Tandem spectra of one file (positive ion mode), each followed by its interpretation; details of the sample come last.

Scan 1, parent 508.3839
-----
419.2532=204
320.2556=295
171.1380=10000 "C10H19O2+"
91.0539=235
89.0595=227
73.0282=1022 "C3H5O2+"
71.0855=229
57.0698=4363 "C4H9+"
-----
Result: The ion is C26H54NO8+. RT 42 s. CE 50.

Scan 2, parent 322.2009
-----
259.1698=2791 "C17H23O2+ loss of CH5NO2"
218.1289=2113
213.1269=2244 "C15H17O+ loss of C3H11NO3"
206.1582=1372
185.1321=2262 "C14H17+ loss of C4H11NO4"
143.0856=10000 "C11H11+ loss of C7H17NO4"
67.0541=2325 "C5H7+"
57.0699=1603 "C4H9+"
-----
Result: C18H28NO4+; most likely C18H24O4 as [M+NH4]+. No structure assigned. RT 44 s. CE 50.

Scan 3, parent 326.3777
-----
326.3778=10000 "precursor"
186.2215=1912 "C12H28N+ loss of C10H20"
184.2058=184 "C12H26N+ loss of C10H22"
85.1012=131 "C6H13+"
71.0854=224 "C5H11+"
58.0650=710 "C3H8N+"
57.0698=1058 "C4H9+"
55.0542=52
-----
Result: The ion is C22H48N+. Class: Organonitrogen compounds. RT 44 s. CE 50.

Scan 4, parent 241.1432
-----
163.0752=2654 "C10H11O2+ loss of C3H10O2"
135.0802=6968 "C9H11O+ loss of C4H10O3"
131.1697=472
121.0652=881 "C8H9O+ loss of C5H12O3"
119.0602=502
117.0693=953 "C9H9+ loss of C4H12O4"
117.0246=461
107.0854=10000 "C8H11+ loss of C5H10O4"
105.0700=1786 "C8H9+ loss of C5H12O4"
93.0700=1329 "C7H9+ loss of C6H12O4"
91.0539=2406 "C7H7+ loss of C6H14O4"
86.0964=859
82.0650=733
79.0541=2058 "C6H7+ loss of C7H14O4"
72.0807=850
70.0651=696
69.0699=657 "C5H9+ loss of C8H12O4"
55.0542=681 "C4H7+ loss of C9H14O4"
-----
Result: C13H21O4+; most likely C13H20O4 as [M+H]+. No structure assigned. RT 45 s. CE 50.
Candidates for C13H20O4 [M+H]+, with the chance of each: CCOC(=O)C(C)=CC1C(C(=O)OC)C1(C)C (0.12) | 1-O-ethyl 9-O-methyl (2E,7E)-2-methylnona-2,7-dienedioate, CCOC(=O)C(C)=CCCCC=CC(=O)OC (0.06) | CCOC(=O)C1C(C=C(C)C(=O)OC)C1(C)C (0.05) | CCOC(=O)C(C)=CC=CCC(C)C(=O)OC (0.04) | none of these (0.73)

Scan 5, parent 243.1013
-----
215.1066=597 "C14H15O2+ loss of CO"
197.0954=443 "C14H13O+ loss of CH2O2"
173.0595=435 "C11H9O2+ loss of C4H6O"
171.1165=356
169.1015=542 "C13H13+ loss of C2H2O3"
155.0859=361
154.0772=372
143.0857=381
129.0700=310
123.0801=411 "C8H11O+ loss of C7H4O2"
105.0334=10000 "C7H5O+ loss of C8H10O2"
98.0964=886
98.0600=1045
95.0857=399
95.0492=464 "C6H7O+ loss of C9H8O2"
91.0542=782 "C7H7+ loss of C8H8O3"
84.0808=850
84.0444=444
81.0698=356
77.0385=1028 "C6H5+ loss of C9H10O3"
70.0650=506
67.0543=359
-----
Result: The ion is C15H15O3+. RT 45 s. CE 50.

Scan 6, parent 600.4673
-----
577.0795=1118
133.0857=2126 "C6H13O3+"
116.0705=1699
89.0597=10000 "C4H9O2+"
85.1013=1232 "C6H13+"
71.0855=3040 "C5H11+"
70.0652=2264
-----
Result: The ion is C30H66NO10+. Class: Organooxygen compounds. RT 45 s. CE 50.

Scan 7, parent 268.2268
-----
251.2002=1980 "C16H27O2+ loss of NH3"
136.0617=2532
135.1169=2837 "C10H15+ loss of C6H15NO2"
125.0960=3804 "C8H13O+ loss of C8H17NO"
121.1009=3884 "C9H13+ loss of C7H17NO2"
109.1012=2966 "C8H13+ loss of C8H17NO2"
107.0852=4624 "C8H11+ loss of C8H19NO2"
99.0804=2988 "C6H11O+ loss of C10H19NO"
97.1013=2089 "C7H13+ loss of C9H17NO2"
95.0852=6284 "C7H11+ loss of C9H19NO2"
93.0696=5532 "C7H9+ loss of C9H21NO2"
85.1012=2666 "C6H13+ loss of C10H17NO2"
83.0856=2122 "C6H11+ loss of C10H19NO2"
83.0491=2668 "C5H7O+ loss of C11H23NO"
81.0697=8491 "C6H9+ loss of C10H21NO2"
79.0541=5083 "C6H7+ loss of C10H23NO2"
71.0854=7979 "C5H11+ loss of C11H19NO2"
69.0696=5781 "C5H9+ loss of C11H21NO2"
67.0541=8354 "C5H7+"
57.0698=5967 "C4H9+"
55.0541=10000 "C4H7+"
55.0178=9478 "C3H3O+"
-----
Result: The ion is C16H30NO2+. RT 45 s. CE 50.

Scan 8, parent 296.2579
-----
279.2305=753
149.1327=833 "C11H17+ loss of C7H17NO2"
135.1171=1482 "C10H15+ loss of C8H19NO2"
121.1012=1943 "C9H13+ loss of C9H21NO2"
119.0855=767 "C9H11+ loss of C9H23NO2"
109.1011=2300 "C8H13+ loss of C10H21NO2"
107.0854=2324 "C8H11+ loss of C10H23NO2"
97.0650=906 "C6H9O+ loss of C12H25NO"
95.0854=5210 "C7H11+"
93.0698=3733 "C7H9+"
91.0543=1426 "C7H7+"
85.1012=762 "C6H13+"
83.0855=1593 "C6H11+"
81.0698=6304 "C6H9+"
79.0541=3296 "C6H7+"
71.0855=2179 "C5H11+"
69.0698=4878 "C5H9+"
67.0541=7031 "C5H7+"
57.0698=10000 "C4H9+"
57.0335=836 "C3H5O+"
55.0541=4482 "C4H7+"
55.0177=2822 "C3H3O+"
-----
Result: The ion is C18H34NO2+. RT 45 s. CE 50.

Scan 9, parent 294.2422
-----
277.2152=3752 "C18H29O2+ loss of NH3"
179.1427=5225 "C12H19O+ loss of C6H13NO"
165.1273=3408 "C11H17O+ loss of C7H15NO"
133.1009=2386 "C10H13+ loss of C8H19NO2"
121.1012=1976 "C9H13+ loss of C9H19NO2"
119.0855=2177 "C9H11+ loss of C9H21NO2"
109.1011=2355 "C8H13+ loss of C10H19NO2"
107.0854=3416 "C8H11+ loss of C10H21NO2"
105.0697=3528 "C8H9+ loss of C10H23NO2"
95.0854=4395 "C7H11+ loss of C11H21NO2"
95.0490=4495 "C6H7O+ loss of C12H25NO"
93.0698=6206 "C7H9+"
91.0540=3984 "C7H7+"
83.0855=2749 "C6H11+"
81.0697=7383 "C6H9+"
81.0333=3547 "C5H5O+"
79.0541=5093 "C6H7+"
69.0697=4526 "C5H9+"
67.0541=10000 "C5H7+"
57.0698=9785 "C4H9+"
55.0541=6221 "C4H7+"
55.0178=3069 "C3H3O+"
-----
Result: The ion is C18H32NO2+. RT 45 s. CE 50.

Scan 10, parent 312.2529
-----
295.2271=4221 "C18H31O3+ loss of NH3"
277.3054=1846
277.2171=6055
179.1423=2161 "C12H19O+ loss of C6H15NO2"
165.1277=1987 "C11H17O+ loss of C7H17NO2"
151.1116=1735 "C10H15O+ loss of C8H19NO2"
123.1170=2103 "C9H15+ loss of C9H19NO3"
109.1011=3691 "C8H13+"
107.0858=2983 "C8H11+"
105.0699=1881 "C8H9+"
95.0855=6338 "C7H11+"
93.0699=3267 "C7H9+"
91.0544=3369 "C7H7+"
85.1007=2886 "C6H13+"
83.0856=3997 "C6H11+"
81.0696=10000 "C6H9+"
79.0542=5522 "C6H7+"
69.0698=3684 "C5H9+"
67.0540=9409 "C5H7+"
60.0806=2451
57.0698=8311 "C4H9+"
55.0543=6250 "C4H7+"
-----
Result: The ion is C18H34NO3+. RT 45 s. CE 50.

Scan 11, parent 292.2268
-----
292.2276=3994 "precursor"
275.2009=3828 "C18H27O2+ loss of NH3"
163.1118=2710 "C11H15O+ loss of C7H15NO"
151.1120=2944 "C10H15O+ loss of C8H15NO"
149.0957=4580 "C10H13O+ loss of C8H17NO"
137.0960=3455 "C9H13O+ loss of C9H17NO"
121.0646=2822 "C8H9O+ loss of C10H21NO"
107.0855=3691 "C8H11+ loss of C10H19NO2"
107.0490=3203 "C7H7O+ loss of C11H23NO"
105.0701=4001 "C8H9+ loss of C10H21NO2"
95.0851=4421 "C7H11+ loss of C11H19NO2"
95.0489=8555 "C6H7O+ loss of C12H23NO"
93.0698=8979 "C7H9+ loss of C11H21NO2"
91.0539=5752 "C7H7+"
81.0696=7534 "C6H9+"
81.0335=3357 "C5H5O+"
79.0541=6162 "C6H7+"
69.0699=3735 "C5H9+"
67.0541=9287 "C5H7+"
57.0698=10000 "C4H9+"
55.0541=7061 "C4H7+"
55.0178=3638 "C3H3O+"
-----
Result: The ion is C18H30NO2+. RT 45 s. CE 50.

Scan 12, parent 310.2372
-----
293.2106=5293 "C18H29O3+ loss of NH3"
275.1999=2886 "C18H27O2+ loss of H2O + NH3"
247.2052=2412 "C17H27O+ loss of CH5NO2"
131.0858=2090 "C10H11+ loss of C8H21NO3"
125.0954=2155 "C8H13O+ loss of C10H19NO2"
121.1014=2080 "C9H13+ loss of C9H19NO3"
111.0446=1921 "C6H7O2+ loss of C12H25NO"
109.1008=6255 "C8H13+"
107.0858=4929 "C8H11+"
105.0697=3206 "C8H9+"
97.0649=1918 "C6H9O+"
95.0853=6338 "C7H11+"
93.0696=5190 "C7H9+"
91.0543=3235 "C7H7+"
83.0854=2874 "C6H11+"
81.0697=6182 "C6H9+"
79.0543=5649 "C6H7+"
69.0700=5708 "C5H9+"
67.0541=10000 "C5H7+"
57.0698=5308 "C4H9+"
55.0542=8311 "C4H7+"
55.0178=4072 "C3H3O+"
-----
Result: The ion is C18H32NO3+. RT 46 s. CE 50.

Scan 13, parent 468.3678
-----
133.1014=2488 "C10H13+"
133.0872=1469
121.1011=1233 "C9H13+"
119.0855=2064 "C9H11+"
109.1013=4351 "C8H13+"
107.0855=2400 "C8H11+"
105.0698=1693 "C8H9+"
97.1013=3215 "C7H13+"
95.0854=7725 "C7H11+"
93.0700=2252 "C7H9+"
91.0543=2474 "C7H7+"
89.0598=8828
85.1013=1927 "C6H13+"
83.0853=4636 "C6H11+"
81.0697=9971 "C6H9+"
79.0544=2976 "C6H7+"
71.0855=5029 "C5H11+"
69.0699=6094 "C5H9+"
67.0540=7354 "C5H7+"
59.0492=1251 "C3H7O+"
57.0698=8584 "C4H9+"
55.0541=10000 "C4H7+"
-----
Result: The ion is C27H50NO5+. RT 46 s. CE 50.

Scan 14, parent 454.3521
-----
402.0840=1271
294.9291=1230
263.2372=1405 "C18H31O+ loss of C8H17NO4"
245.2263=1992 "C18H29+"
121.1009=1750 "C9H13+"
119.0860=2212 "C9H11+"
109.1013=3623 "C8H13+"
107.0849=1300 "C8H11+"
105.0699=2412 "C8H9+"
97.1016=1649 "C7H13+"
95.0856=10000 "C7H11+"
93.0700=3599 "C7H9+"
91.0547=2600 "C7H7+"
86.0961=1442 "C5H12N+"
83.0855=9858 "C6H11+"
81.0697=9224 "C6H9+"
71.0858=1919 "C5H11+"
70.0648=1481 "C4H8N+"
69.0698=9482 "C5H9+"
67.0541=7085 "C5H7+"
57.0699=4099 "C4H9+"
55.0541=9902 "C4H7+"
-----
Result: The ion is C26H48NO5+. RT 46 s. CE 50.

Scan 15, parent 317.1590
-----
309.7653=2117
211.0963=4644 "C11H15O4+ loss of C4H10O3"
179.0701=3899
169.0860=4155 "C9H13O3+ loss of C6H12O4"
151.0752=7236 "C9H11O2+ loss of C6H14O5"
133.0650=3884 "C9H9O+ loss of C6H16O6"
123.0804=10000 "C8H11O+ loss of C7H14O6"
123.0441=2463 "C7H7O2+ loss of C8H18O5"
109.0653=5562 "C7H9O+"
105.0699=7124 "C8H9+"
95.0854=9404 "C7H11+"
91.0544=2455 "C7H7+"
81.0338=1996 "C5H5O+"
79.0540=3052 "C6H7+"
69.0698=2081 "C5H9+"
67.0541=3662 "C5H7+"
55.0541=3167 "C4H7+"
-----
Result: C15H25O7+; most likely C15H24O7 as [M+H]+. No structure assigned. RT 46 s. CE 50.

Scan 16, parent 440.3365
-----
370.8303=1133
236.2748=1238
133.1013=2810 "C10H13+"
133.0863=1411
119.0855=1613 "C9H11+"
109.1014=2783 "C8H13+"
107.0857=1934 "C8H11+"
95.0854=7695 "C7H11+"
93.0703=2512 "C7H9+"
91.0543=2922 "C7H7+"
89.0597=3167
86.0961=1995 "C5H12N+"
83.0854=3528 "C6H11+"
81.0697=9277 "C6H9+"
79.0544=2788 "C6H7+"
72.0809=1611 "C4H10N+"
71.0848=1564 "C5H11+"
70.0650=10000 "C4H8N+"
69.0696=7246 "C5H9+"
67.0541=6270 "C5H7+"
57.0699=5293 "C4H9+"
55.0543=6743 "C4H7+"
-----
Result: The ion is C25H46NO5+. RT 46 s. CE 50.

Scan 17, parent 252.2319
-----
217.1936=1605
147.1168=1108
133.1012=1288 "C10H13+ loss of C6H17NO"
123.1170=1204 "C9H15+ loss of C7H15NO"
121.1013=1234 "C9H13+ loss of C7H17NO"
119.0854=1609 "C9H11+ loss of C7H19NO"
111.0747=1188
110.0711=1757
109.1013=3020 "C8H13+ loss of C8H17NO"
107.0856=1213 "C8H11+ loss of C8H19NO"
105.0699=1393 "C8H9+ loss of C8H21NO"
97.1014=2482 "C7H13+ loss of C9H17NO"
95.0854=8218 "C7H11+ loss of C9H19NO"
93.0699=1989 "C7H9+ loss of C9H21NO"
91.0545=1067 "C7H7+ loss of C9H23NO"
83.0855=3420 "C6H11+ loss of C10H19NO"
81.0698=10000 "C6H9+ loss of C10H21NO"
79.0544=1503 "C6H7+ loss of C10H23NO"
69.0698=7314 "C5H9+ loss of C11H21NO"
67.0541=6528 "C5H7+ loss of C11H23NO"
57.0699=2749 "C4H9+ loss of C12H21NO"
55.0541=8296 "C4H7+ loss of C12H23NO"
-----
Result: The ion is C16H30NO+. Class: Fatty Acyls. RT 46 s. CE 50.

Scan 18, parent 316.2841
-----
255.0043=5229
72.0809=10000 "C4H10N+"
69.1025=5239
67.0540=5942 "C5H7+"
55.0541=7207 "C4H7+"
-----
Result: The ion is C18H38NO3+. RT 46 s. CE 50.

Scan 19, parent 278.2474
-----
261.2209=1619 "C18H29O+ loss of NH3"
236.1390=1057
163.1480=1178 "C12H19+ loss of C6H13NO"
149.1328=1234 "C11H17+ loss of C7H15NO"
145.1015=1472 "C11H13+ loss of C7H19NO"
135.1167=1637 "C10H15+ loss of C8H17NO"
121.1011=2495 "C9H13+ loss of C9H19NO"
109.1013=2335 "C8H13+ loss of C10H19NO"
107.0857=3010 "C8H11+ loss of C10H21NO"
105.0699=1554 "C8H9+ loss of C10H23NO"
95.0854=8296 "C7H11+ loss of C11H21NO"
95.0492=1241 "C6H7O+ loss of C12H25N"
93.0698=4890 "C7H9+ loss of C11H23NO"
91.0539=2632 "C7H7+ loss of C11H25NO"
83.0856=1149 "C6H11+ loss of C12H21NO"
81.0698=9658 "C6H9+ loss of C12H23NO"
79.0540=3672 "C6H7+ loss of C12H25NO"
69.0699=2086 "C5H9+"
67.0541=10000 "C5H7+"
57.0697=1453 "C4H9+"
55.0540=3342 "C4H7+"
55.0178=1126 "C3H3O+"
-----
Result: The ion is C18H32NO+. RT 46 s. CE 50.

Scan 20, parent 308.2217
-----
308.2216=9028 "precursor"
291.1944=6006 "C18H27O3+ loss of NH3"
193.1226=6104 "C12H17O2+ loss of C6H13NO"
165.0919=3904
123.0440=5044 "C7H7O2+ loss of C11H23NO"
109.1011=3323 "C8H13+ loss of C10H17NO3"
109.0651=3384 "C7H9O+ loss of C11H21NO2"
107.0858=2593 "C8H11+"
105.0702=4861 "C8H9+"
95.0859=5845 "C7H11+"
95.0492=4001 "C6H7O+"
93.0699=7031 "C7H9+"
91.0542=6602 "C7H7+"
83.0856=2881 "C6H11+"
81.0700=7349 "C6H9+"
79.0542=6460 "C6H7+"
71.0855=3218 "C5H11+"
69.0695=3958 "C5H9+"
67.0542=10000 "C5H7+"
57.0699=8535 "C4H9+"
55.0543=6963 "C4H7+"
55.0178=6841 "C3H3O+"
-----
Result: The ion is C18H30NO3+. RT 47 s. CE 50.

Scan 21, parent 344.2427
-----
300.7039=2292
198.7882=2578
170.1171=2986 "C9H16NO2+ loss of C9H18O3"
119.0853=3462 "C9H11+"
109.1008=5322 "C8H13+"
107.0858=4473 "C8H11+"
95.0857=6211 "C7H11+"
93.0699=2629 "C7H9+"
91.0543=3745 "C7H7+"
86.0966=10000 "C5H12N+"
83.0856=4131 "C6H11+"
81.0699=4478 "C6H9+"
69.0697=4500 "C5H9+"
67.0543=4619 "C5H7+"
57.0699=3977 "C4H9+"
55.0542=5439 "C4H7+"
55.0180=2534 "C3H3O+"
-----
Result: C18H34NO5+; most likely C18H33NO5 as [M+H]+. No structure assigned. RT 47 s. CE 50.

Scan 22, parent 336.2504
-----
336.2522=10000 "precursor"
119.1208=726
109.1009=862 "C8H13+"
108.0190=594
95.0857=1978 "C7H11+"
93.0706=917 "C7H9+"
83.0856=794 "C6H11+"
81.0697=1550 "C6H9+"
67.0541=938 "C5H7+"
60.0453=682 "C2H6NO+"
57.0699=1121 "C4H9+"
55.0542=1553 "C4H7+"
-----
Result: The ion is C18H35NNaO3+. This ion alone may not settle the call. RT 47 s. CE 50.

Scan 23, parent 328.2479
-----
238.2472=3182
188.2278=3435
187.2240=7367
140.1068=3230
131.0855=3469 "C10H11+ loss of C8H23NO4"
121.1017=3648 "C9H13+"
109.1009=7367 "C8H13+"
107.0861=4511 "C8H11+"
105.0700=3771 "C8H9+"
95.0857=6917 "C7H11+"
93.0704=6420 "C7H9+"
91.0540=4718 "C7H7+"
81.0697=9722 "C6H9+"
79.0542=4650 "C6H7+"
72.0804=3914
70.0651=10000
69.0699=5227 "C5H9+"
67.0543=9737 "C5H7+"
58.0652=7617
57.0698=8624 "C4H9+"
55.0543=8966 "C4H7+"
-----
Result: The ion is C18H34NO4+. RT 47 s. CE 50.

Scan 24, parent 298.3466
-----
298.3465=10000 "precursor"
186.2211=663 "C12H28N+ loss of C8H16"
158.1902=866 "C10H24N+ loss of C10H20"
133.1012=607
119.0855=626
109.1012=1781
107.0853=646
105.0699=686
97.1008=1538 "C7H13+"
95.0855=3677
93.0698=795
85.1012=1000 "C6H13+"
83.0854=2416 "C6H11+"
81.0698=4331
79.0540=814
74.0962=713 "C4H12N+"
71.0854=3577 "C5H11+"
69.0697=3608 "C5H9+"
67.0541=2781
58.0649=818 "C3H8N+"
57.0698=6377 "C4H9+"
55.0541=3584 "C4H7+"
-----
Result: The ion is C20H44N+. Class: Organonitrogen compounds. RT 47 s. CE 50.

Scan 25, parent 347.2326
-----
234.1489=10000 "C14H20NO2+ loss of C6H11NO"
207.1804=649
200.1649=2252 "C11H22NO2+ loss of C9H9NO"
188.1431=8101 "C13H18N+ loss of C7H13NO3"
157.0739=823
154.1589=8921 "C10H20N+ loss of C10H11NO3"
146.0970=837 "C10H12N+"
132.0807=3481 "C9H10N+"
129.0702=1372 "C10H9+"
120.0802=4084 "C8H10N+"
119.0733=1243 "C8H9N+•"
112.1121=831 "C7H14N+"
105.0698=7124 "C8H9+"
103.0548=1029 "C8H7+"
98.0965=2445 "C6H12N+"
91.0542=1021 "C7H7+"
86.0963=3276 "C5H12N+"
71.0856=1891 "C5H11+"
69.0699=2578 "C5H9+"
-----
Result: The ion is C20H31N2O3+. Class: Carboxylic acids and derivatives. RT 48 s. CE 50.

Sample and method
Sample origin: Escherichia coli
Instrument: Thermo Orbitrap Exploris 240
Treatment: untreated growth control
Time: 0 h
Strain: clinical isolate
Material: culture supernatant
Title: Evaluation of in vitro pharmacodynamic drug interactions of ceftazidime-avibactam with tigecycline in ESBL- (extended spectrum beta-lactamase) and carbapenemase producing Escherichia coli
